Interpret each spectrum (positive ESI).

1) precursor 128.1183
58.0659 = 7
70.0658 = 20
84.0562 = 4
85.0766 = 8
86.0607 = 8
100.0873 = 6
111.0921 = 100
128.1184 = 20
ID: The ion is C6H14N3+. Confidence 1.00. Elutes at 16.8 min.
Fragment ions: 58.0659: C3H8N+ | 70.0658: C4H8N+ | 84.0562: C3H6N3+ | 85.0766: C4H9N2+ | 100.0873: C4H10N3+ | 111.0921: C6H11N2+ | 128.1184: C6H14N3+ (precursor)
Structure candidates for C6H13N3 [M+H]+, most likely first: 0.06 (2-methyl-1,4,5,6-tetrahydropyrimidin-6-yl)methanamine, CC1=NCCC(CN)N1 | 0.06 3-(3-aminopropylamino)propanenitrile, N#CCCNCCCN | 0.88 other

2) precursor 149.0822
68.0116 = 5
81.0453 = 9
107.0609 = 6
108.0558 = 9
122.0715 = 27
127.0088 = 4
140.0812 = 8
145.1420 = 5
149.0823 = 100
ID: The ion is C7H9N4+. Confidence 1.00. Elutes at 16.9 min.
Fragment ions: 81.0453: C4H5N2+ | 107.0609: C6H7N2+ | 108.0558: C5H6N3+ | 122.0715: C6H8N3+ | 149.0823: C7H9N4+ (precursor)

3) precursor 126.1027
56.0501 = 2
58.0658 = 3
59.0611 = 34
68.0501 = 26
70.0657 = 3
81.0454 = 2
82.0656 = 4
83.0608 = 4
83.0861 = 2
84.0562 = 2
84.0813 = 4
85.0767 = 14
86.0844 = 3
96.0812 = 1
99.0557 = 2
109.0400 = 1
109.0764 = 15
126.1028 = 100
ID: The ion is C6H12N3+. Confidence 1.00. Elutes at 16.9 min.
Fragment ions: 56.0501: C3H6N+ | 58.0658: C3H8N+ | 59.0611: C2H7N2+ | 68.0501: C4H6N+ | 70.0657: C4H8N+ | 81.0454: C4H5N2+ | 82.0656: C5H8N+ | 83.0608: C4H7N2+ | 84.0562: C3H6N3+ | 84.0813: C5H10N+ | 85.0767: C4H9N2+ | 109.0764: C6H9N2+ | 126.1028: C6H12N3+ (precursor)

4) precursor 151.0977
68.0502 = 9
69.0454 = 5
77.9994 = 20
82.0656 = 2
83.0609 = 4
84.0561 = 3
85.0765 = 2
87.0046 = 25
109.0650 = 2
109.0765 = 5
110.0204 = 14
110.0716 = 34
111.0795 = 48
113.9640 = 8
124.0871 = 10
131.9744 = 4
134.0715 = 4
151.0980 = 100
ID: The ion is C7H11N4+. Confidence 0.94. Elutes at 16.8 min.
Fragment ions: 68.0502: C4H6N+ | 69.0454: C3H5N2+ | 83.0609: C4H7N2+ | 84.0561: C3H6N3+ | 109.0765: C6H9N2+ | 110.0716: C5H8N3+ | 124.0871: C6H10N3+ | 134.0715: C7H8N3+ | 151.0980: C7H11N4+ (precursor)

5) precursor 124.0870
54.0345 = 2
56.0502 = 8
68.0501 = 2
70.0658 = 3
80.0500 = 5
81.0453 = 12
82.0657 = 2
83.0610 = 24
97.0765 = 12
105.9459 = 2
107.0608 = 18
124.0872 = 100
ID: The ion is C6H10N3+. Confidence 1.00. Elutes at 16.8 min.
Fragment ions: 54.0345: C3H4N+ | 56.0502: C3H6N+ | 68.0501: C4H6N+ | 70.0658: C4H8N+ | 80.0500: C5H6N+ | 81.0453: C4H5N2+ | 82.0657: C5H8N+ | 83.0610: C4H7N2+ | 97.0765: C5H9N2+ | 107.0608: C6H7N2+ | 124.0872: C6H10N3+ (precursor)

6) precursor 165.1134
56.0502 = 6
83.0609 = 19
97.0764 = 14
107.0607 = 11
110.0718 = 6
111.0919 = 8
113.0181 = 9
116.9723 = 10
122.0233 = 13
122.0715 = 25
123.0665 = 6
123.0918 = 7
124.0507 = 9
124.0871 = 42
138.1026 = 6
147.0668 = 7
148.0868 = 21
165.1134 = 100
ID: The ion is C8H13N4+. Confidence 1.00. Elutes at 16.9 min.
Fragment ions: 56.0502: C3H6N+ | 83.0609: C4H7N2+ | 97.0764: C5H9N2+ | 107.0607: C6H7N2+ | 110.0718: C5H8N3+ | 111.0919: C6H11N2+ | 122.0715: C6H8N3+ | 123.0665: C5H7N4+ | 123.0918: C7H11N2+ | 124.0871: C6H10N3+ | 138.1026: C7H12N3+ | 148.0868: C8H10N3+ | 165.1134: C8H13N4+ (precursor)

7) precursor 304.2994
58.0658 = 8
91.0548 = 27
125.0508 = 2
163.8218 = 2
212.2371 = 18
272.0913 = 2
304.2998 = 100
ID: Benzododecinium, CCCCCCCCCCCC[N+](C)(C)Cc1ccccc1 or a close isomer (C21H38N, [M]+). Confidence 0.96. Elutes at 16.8 min.
Fragment ions: 58.0658: C3H8N+ | 91.0548: C7H7+ | 212.2371: C14H30N+ | 304.2998: C21H38N+ (precursor)
Structure candidates for C21H38N [M]+, most likely first: 0.96 Benzododecinium, CCCCCCCCCCCC[N+](C)(C)Cc1ccccc1 | 0.04 other

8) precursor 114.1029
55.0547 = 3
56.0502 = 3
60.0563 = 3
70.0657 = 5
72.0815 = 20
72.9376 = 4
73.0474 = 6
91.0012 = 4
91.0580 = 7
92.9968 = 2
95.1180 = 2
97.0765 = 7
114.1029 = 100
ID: The ion is C5H12N3+. Confidence 1.00. Elutes at 16.8 min.
Fragment ions: 55.0547: C4H7+ | 56.0502: C3H6N+ | 70.0657: C4H8N+ | 72.0815: C4H10N+ | 97.0765: C5H9N2+ | 114.1029: C5H12N3+ (precursor)
Structure candidates for C5H11N3 [M+H]+, most likely first: 0.08 pyrrolidine-1-carboximidamide, N=C(N)N1CCCC1 | 0.03 4,5-dimethyl-4,5-dihydro-1H-imidazol-2-amine, CC1N=C(N)NC1C | 0.03 4,5,6,7-tetrahydro-1H-1,3-diazepin-2-amine, NC1=NCCCCN1 | 0.86 other

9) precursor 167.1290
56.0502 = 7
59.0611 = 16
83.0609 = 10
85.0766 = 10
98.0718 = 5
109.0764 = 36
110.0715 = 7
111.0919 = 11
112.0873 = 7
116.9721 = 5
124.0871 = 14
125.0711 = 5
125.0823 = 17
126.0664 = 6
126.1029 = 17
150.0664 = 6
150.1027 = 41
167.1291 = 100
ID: The ion is C8H15N4+. Confidence 0.99. Elutes at 16.9 min.
Fragment ions: 56.0502: C3H6N+ | 59.0611: C2H7N2+ | 83.0609: C4H7N2+ | 85.0766: C4H9N2+ | 98.0718: C4H8N3+ | 109.0764: C6H9N2+ | 110.0715: C5H8N3+ | 111.0919: C6H11N2+ | 112.0873: C5H10N3+ | 124.0871: C6H10N3+ | 125.0823: C5H9N4+ | 126.1029: C6H12N3+ | 150.1027: C8H12N3+ | 167.1291: C8H15N4+ (precursor)

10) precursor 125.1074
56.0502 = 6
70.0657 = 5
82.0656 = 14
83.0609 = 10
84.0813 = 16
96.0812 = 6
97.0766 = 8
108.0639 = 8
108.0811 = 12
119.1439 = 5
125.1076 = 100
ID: The ion is C7H13N2+. Confidence 0.98. Elutes at 16.9 min.
Fragment ions: 56.0502: C3H6N+ | 70.0657: C4H8N+ | 82.0656: C5H8N+ | 83.0609: C4H7N2+ | 84.0813: C5H10N+ | 96.0812: C6H10N+ | 97.0766: C5H9N2+ | 108.0811: C7H10N+ | 125.1076: C7H13N2+ (precursor)

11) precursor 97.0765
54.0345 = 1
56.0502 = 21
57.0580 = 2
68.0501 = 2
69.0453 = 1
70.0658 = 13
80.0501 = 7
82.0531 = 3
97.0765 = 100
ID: The ion is C5H9N2+. Confidence 1.00. Elutes at 16.9 min.
Fragment ions: 54.0345: C3H4N+ | 56.0502: C3H6N+ | 68.0501: C4H6N+ | 70.0658: C4H8N+ | 80.0501: C5H6N+ | 97.0765: C5H9N2+ (precursor)

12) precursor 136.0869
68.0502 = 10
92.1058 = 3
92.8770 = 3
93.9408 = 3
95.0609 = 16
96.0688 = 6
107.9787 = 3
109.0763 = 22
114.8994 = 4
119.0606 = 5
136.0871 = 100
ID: The ion is C7H10N3+. Confidence 1.00. Elutes at 16.9 min.
Fragment ions: 68.0502: C4H6N+ | 95.0609: C5H7N2+ | 109.0763: C6H9N2+ | 119.0606: C7H7N2+ | 136.0871: C7H10N3+ (precursor)

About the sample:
Organism or sample type: Gossypium
Mass spectrometer: Q Exactive
Preparation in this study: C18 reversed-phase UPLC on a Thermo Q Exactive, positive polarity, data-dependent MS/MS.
Run details: material: cotton leaves; method: C18 reversed phase UPLC, positive mode, Q Exactive
Study: Massive Cotton pos gutcontent faeces
